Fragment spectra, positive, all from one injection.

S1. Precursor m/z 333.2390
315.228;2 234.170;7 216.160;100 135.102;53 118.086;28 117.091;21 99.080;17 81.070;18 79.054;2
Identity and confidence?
Ion C16H33N2O5+, likely [M+H]+ of C16H32N2O5; structure open. Class: Carboxylic acids and derivatives. (p = 0.87). Observed at 4.3 min.

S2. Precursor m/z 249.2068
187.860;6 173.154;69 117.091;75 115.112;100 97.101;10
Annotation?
Ion C13H29O4+, likely [M+H]+ of C13H28O4; structure open. Class: Organooxygen compounds. (p = 0.99). Observed at 3.9 min.
Ranked candidates for C13H28O4 [M+H]+: Tri(propylene glycol) butyl ether, CCCCOCC(C)OCC(C)OCC(C)O (0.30) | 2-[2-(2-butoxypropoxy)propoxy]propan-1-ol, CCCCOC(C)COC(C)COC(C)CO (0.08) | 1-[1-(2-butoxypropoxy)propan-2-yloxy]propan-2-ol, CCCCOC(C)COCC(C)OCC(C)O (0.04) | other (0.58)

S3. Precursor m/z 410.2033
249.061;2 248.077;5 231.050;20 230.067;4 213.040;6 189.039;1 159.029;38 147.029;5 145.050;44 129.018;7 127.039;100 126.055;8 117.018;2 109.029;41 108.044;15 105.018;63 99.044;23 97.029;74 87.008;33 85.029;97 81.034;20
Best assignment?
Ion C17H32NO10+, likely [M+NH4]+ of C17H28O10; structure open. (p = 0.91). Observed at 3.4 min.
Ranked candidates for C17H28O10 [M+NH4]+: CCCCCCCC(=O)OC1OC(COC(=O)CC(=O)O)C(O)C(O)C1O (in silico) (0.19) | other (0.81)

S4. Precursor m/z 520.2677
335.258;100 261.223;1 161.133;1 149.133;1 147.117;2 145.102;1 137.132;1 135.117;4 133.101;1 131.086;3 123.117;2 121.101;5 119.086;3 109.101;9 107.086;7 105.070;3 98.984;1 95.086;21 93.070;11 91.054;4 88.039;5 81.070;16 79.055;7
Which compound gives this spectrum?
Fragment formulas: 335.258 C21H35O3+, 95.086 C7H11+, 81.070 C6H9+. Composition C24H43NO9P+; not identified further. Class: Glycerophospholipids. (p = 0.99). Observed at 4.7 min.

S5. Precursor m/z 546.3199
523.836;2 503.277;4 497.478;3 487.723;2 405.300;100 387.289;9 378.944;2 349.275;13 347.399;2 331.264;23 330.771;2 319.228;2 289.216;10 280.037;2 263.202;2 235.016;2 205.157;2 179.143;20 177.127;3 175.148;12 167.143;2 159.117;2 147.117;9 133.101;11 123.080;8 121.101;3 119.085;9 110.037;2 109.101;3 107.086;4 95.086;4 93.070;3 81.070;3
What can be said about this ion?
Peaks explained: 405.300 C25H41O4+, 331.264 C22H35O2+, 179.143 C12H19O+. Composition C27H49NO8P+; not identified further. Class: Glycerophospholipids. (p = 0.99). Observed at 4.6 min.

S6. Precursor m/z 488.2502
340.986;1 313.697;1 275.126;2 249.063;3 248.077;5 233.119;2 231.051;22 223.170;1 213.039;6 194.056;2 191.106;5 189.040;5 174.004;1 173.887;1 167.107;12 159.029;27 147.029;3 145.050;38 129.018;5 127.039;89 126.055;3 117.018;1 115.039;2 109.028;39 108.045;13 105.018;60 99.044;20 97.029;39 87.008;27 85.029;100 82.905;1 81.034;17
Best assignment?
Ion C23H38NO10+, likely [M+NH4]+ of C23H34O10; structure open. (p = 0.90). Observed at 3.8 min.
Ranked candidates for C23H34O10 [M+NH4]+: CC(C)(C)c1cc(OC2OC(COC(=O)CC(=O)O)C(O)C(O)C2O)cc(C(C)(C)C)c1O (in silico) (0.10) | other (0.90)

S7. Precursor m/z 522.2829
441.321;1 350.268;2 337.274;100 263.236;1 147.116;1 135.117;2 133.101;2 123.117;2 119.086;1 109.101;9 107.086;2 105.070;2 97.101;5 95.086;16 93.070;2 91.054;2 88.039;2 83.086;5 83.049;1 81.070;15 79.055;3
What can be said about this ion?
Fragment formulas: 337.274 C21H37O3+, 109.101 C8H13+, 95.086 C7H11+, 81.070 C6H9+. Composition C24H45NO9P+; not identified further. Class: Glycerophospholipids. (p = 1.00). Observed at 4.9 min.

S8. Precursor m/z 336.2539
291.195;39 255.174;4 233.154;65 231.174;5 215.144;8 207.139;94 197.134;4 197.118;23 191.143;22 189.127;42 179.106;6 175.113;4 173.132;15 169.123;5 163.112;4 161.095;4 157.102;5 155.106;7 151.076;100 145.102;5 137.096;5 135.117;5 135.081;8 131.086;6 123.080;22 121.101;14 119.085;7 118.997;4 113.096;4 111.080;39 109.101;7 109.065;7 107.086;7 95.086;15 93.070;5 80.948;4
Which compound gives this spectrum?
Fragment formulas: 207.139 C13H19O2+, 151.076 C9H11O2+. Composition C20H34NO3+; not identified further. (p = 0.99). Observed at 4.1 min.

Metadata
Sample origin: Cucumis melo
MS platform: q-exactive
Run details: time: 45 days plant; material: leaf; treatment: untreated seeds (control)
Dataset: Bacterized plants 2 - control and 3610
MassIVE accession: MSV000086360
